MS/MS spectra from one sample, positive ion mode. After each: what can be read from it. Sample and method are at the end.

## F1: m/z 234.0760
188.0703:999[C11H10NO2+ loss of CH2O2] 160.0752:260[C10H10NO+ loss of C2H2O3] 189.0723:123 146.0623:62 216.0690:56 128.0514:48 107.0492:42[C7H7O+] 217.0648:42 153.0996:41
Result: Ion C12H12NO4+, likely [M+H]+ of C12H11NO4; structure open. Retention 1.3 min.

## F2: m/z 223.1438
223.1444:999[C12H19N2O2+ (precursor)] 177.1386:786[C11H17N2+ loss of CH2O2] 109.0754:404[C6H9N2+] 135.0906:370[C8H11N2+ loss of C4H8O2] 108.0676:321[C6H8N2+•] 93.0564:222[C6H7N+•] 133.0759:185[C8H9N2+ loss of C4H10O2] 91.0545:103[C7H7+] 120.0704:95 121.0797:69
Result: The ion is C12H19N2O2+. Class: Carboxylic acids and derivatives. Retention 2.9 min.

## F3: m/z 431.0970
255.0650:999[C15H11O4+] 257.0805:189[C15H13O4+] 256.0684:165 123.0431:83[C7H7O2+] 163.0381:66[C9H7O3+] 258.0847:28 137.0219:19 199.0752:14 89.0592:14 135.0435:14
Result: Ion C21H19O10+, likely [M+H]+ of C21H18O10; structure open. Class: Isoflavonoids. Retention 2.9 min.
Structure candidates for C21H18O10 [M+H]+, most likely first: 45% daidzein-7-o-glucuronide, O=C(O)C1OC(Oc2ccc3c(=O)c(-c4ccc(O)cc4)coc3c2)C(O)C(O)C1O | 5% Daidzein 4'-O-glucuronide, O=C(O)C1OC(Oc2ccc(-c3coc4cc(O)ccc4c3=O)cc2)C(O)C(O)C1O | 50% not listed

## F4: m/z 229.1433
121.0644:999[C8H9O+] 167.0677:372 147.1160:216[C11H15+ loss of CH6O4] 133.0989:201 175.1115:194[C12H15O+ loss of 3 H2O] 105.0687:188[C8H9+] 157.0999:169[C12H13+ loss of H8O4] 91.0533:164[C7H7+] 79.0529:146 119.0860:142[C9H11+]
Result: The ion is C12H21O4+. Another ion of the same compound would help confirm this. Retention 3.6 min.

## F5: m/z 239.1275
105.0330:999[C7H5O+] 163.0753:131[C10H11O2+ loss of C3H8O2] 135.0801:124[C9H11O+] 106.0358:89 77.0389:65[C6H5+] 95.0490:57[C6H7O+] 195.1367:43[C12H19O2+ loss of CO2] 119.0865:29 181.0860:29 143.0396:24
Result: Ion C13H19O4+, likely [M+H]+ of C13H18O4; structure open. Retention 4.5 min.
Structure candidates for C13H18O4 [M+H]+, most likely first: 12% 1-(2-hydroxypropoxy)propan-2-yl benzoate, CC(O)COCC(C)OC(=O)c1ccccc1 | 9% 3-(3-hydroxypropoxy)propyl benzoate, O=C(OCCCOCCCO)c1ccccc1 | 8% 2-(2-hydroxypropoxy)propyl benzoate, CC(O)COC(C)COC(=O)c1ccccc1 | 5% 1-(1-hydroxypropan-2-yloxy)propan-2-yl benzoate, CC(CO)OCC(C)OC(=O)c1ccccc1 | 4% 2-(1-hydroxypropan-2-yloxy)propyl benzoate, CC(CO)OC(C)COC(=O)c1ccccc1 | 62% not listed

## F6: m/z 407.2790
353.2462:999[C24H33O2+ loss of 3 H2O] 243.1374:863 307.2405:621[C23H31+] 213.1634:487[C16H21+] 335.2362:404[C24H31O+ loss of H8O4] 145.1007:368[C11H13+] 147.1165:265[C11H15+] 197.1330:264[C15H17+] 354.2534:228 199.1476:225[C15H19+]
Result: 3-alpha-7-beta-12-keto, C24H38O5, [M+H]+, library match (level 2). SMILES CC(CCC(=O)O)C1CCC2C3C(O)CC4CC(O)CCC4(C)C3CC(=O)C12C. Retention 4.8 min.

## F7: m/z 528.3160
299.2369:999[C21H31O+] 281.2265:305[C21H29+] 300.2391:225 317.2469:173[C21H33O2+] 257.2260:142[C19H29+] 141.0176:85[C6H5O4+] 271.2410:83[C20H31+] 255.2094:81[C19H27+] 282.2298:76 161.1333:54
Result: Ion C27H46NO9+, likely [M+NH4]+ of C27H42O9; structure open. Class: Steroids and steroid derivatives. Retention 4.9 min.

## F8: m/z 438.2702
141.0177:999[C6H5O4+] 191.1787:995[C14H23+] 209.1896:881[C14H25O+] 227.2006:589[C14H27O2+] 135.1165:222[C10H15+] 153.1282:222 121.1006:216[C9H13+] 139.1119:203[C9H15O+] 95.0127:175[C5H3O2+] 210.1920:170
Result: Ion C20H40NO9+, likely [M+NH4]+ of C20H36O9; structure open. Class: Fatty Acyls. Retention 4.9 min.

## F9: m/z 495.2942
283.2420:999[C21H31+] 301.2527:792[C21H33O+] 284.2447:287 302.2564:218 257.2265:216[C19H29+] 141.0171:168[C6H5O4+] 147.1165:154[C11H15+] 161.1330:129[C12H17+] 135.1170:127[C10H15+] 201.1622:124
Result: Ion C27H43O8+, likely [M+H]+ of C27H42O8; structure open. Retention 5.2 min.
Structure candidates for C27H42O8 [M+H]+, most likely first: 19% CC(=O)C1CCC2C3CCC4CC(OC5OC(C(=O)O)C(O)C(O)C5O)CCC4(C)C3CCC12C (in silico) | 81% not listed

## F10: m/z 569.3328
357.2784:999[C24H37O2+] 358.2820:249 339.2657:123[C24H35O+] 215.1790:101[C16H23+] 189.1636:72[C14H21+] 247.1702:72 359.2824:63 275.2005:62[C18H27O2+] 147.1192:60 221.1548:57
Result: Ion formula probably C30H49O10+. Another ion of the same compound would help confirm this. Retention 5.2 min.

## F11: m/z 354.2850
103.0749:999[C5H11O2+] 87.0441:209[C4H7O2+] 89.0604:149[C4H9O2+] 101.0962:123[C6H13O+] 104.0773:75 107.0709:56[C4H11O3+] 163.1324:53[C8H19O3+] 119.0688:50 83.0857:40
Result: Ion C17H40NO6+, likely [M+NH4]+ of C17H36O6; structure open. Retention 5.9 min.
Structure candidates for C17H36O6 [M+NH4]+, most likely first: 42% CCCCOCCOCCOCOCCOCCOCCCC | 58% not listed

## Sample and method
Organism: Homo sapiens
Instrument: maXis
Treatment: storage in freezer for 3 months
Material: urine
Data set: Urine Storage Study 5.16.22
